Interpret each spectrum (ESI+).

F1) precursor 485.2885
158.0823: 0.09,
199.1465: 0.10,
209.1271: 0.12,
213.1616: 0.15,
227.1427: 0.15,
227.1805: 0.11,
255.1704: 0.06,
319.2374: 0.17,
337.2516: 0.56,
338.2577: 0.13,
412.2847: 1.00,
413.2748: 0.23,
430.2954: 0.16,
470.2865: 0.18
No annotation. Observed at 319 s.

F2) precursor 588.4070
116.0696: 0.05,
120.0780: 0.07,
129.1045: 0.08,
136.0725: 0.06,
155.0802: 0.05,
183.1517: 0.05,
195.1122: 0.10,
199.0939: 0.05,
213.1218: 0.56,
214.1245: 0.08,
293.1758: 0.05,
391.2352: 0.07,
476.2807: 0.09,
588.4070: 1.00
Not annotated. Observed at 240 s.

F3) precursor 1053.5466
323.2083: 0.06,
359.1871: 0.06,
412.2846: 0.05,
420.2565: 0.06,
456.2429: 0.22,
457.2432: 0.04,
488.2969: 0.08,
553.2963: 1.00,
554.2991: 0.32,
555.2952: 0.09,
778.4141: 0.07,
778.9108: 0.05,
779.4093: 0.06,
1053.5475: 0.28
Not annotated. Observed at 317 s.

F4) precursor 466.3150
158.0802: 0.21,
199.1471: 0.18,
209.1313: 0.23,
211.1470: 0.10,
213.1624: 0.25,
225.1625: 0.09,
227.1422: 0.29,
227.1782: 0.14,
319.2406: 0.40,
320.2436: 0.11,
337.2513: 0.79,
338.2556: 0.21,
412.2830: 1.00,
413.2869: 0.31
glycocholic acid, C26H43NO6, [M+H]+, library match (level 2). SMILES C12CC(O)C3(C)C(C(C)CCC(=O)NCC(=O)O)CCC3C1C(O)CC1CC(O)CCC12C Could also be glycohyocholic acid (CC(CCC(=O)NCC(=O)O)C1CCC2C3C(O)C(O)C4CC(O)CCC4(C)C3CCC12C). Class: Lipids and lipid-like molecules / Steroids and steroid derivatives. Observed at 318 s.

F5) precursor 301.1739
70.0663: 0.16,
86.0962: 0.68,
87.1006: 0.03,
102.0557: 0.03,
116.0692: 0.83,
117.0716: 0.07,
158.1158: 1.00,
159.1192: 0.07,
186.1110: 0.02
Ion C14H25N2O5+, likely [M+H]+ of C14H24N2O5; structure open. Likely class: Carboxylic acids and derivatives. Confidence 1.00. Observed at 229 s.
Ranked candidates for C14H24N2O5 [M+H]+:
  14% CCC(C)C(NC(=O)C(C)O)C(=O)N1CCCC1C(=O)O (in silico)
  86% not listed

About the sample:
Source given for the study: food metagenome
Instrument: maXis
Study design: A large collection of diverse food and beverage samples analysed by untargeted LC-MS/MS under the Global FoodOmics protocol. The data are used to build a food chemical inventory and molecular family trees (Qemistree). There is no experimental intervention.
Sample: material: spleen 6; method: dilution 5x
Study: GFOP - subsets - Qemistree
Repository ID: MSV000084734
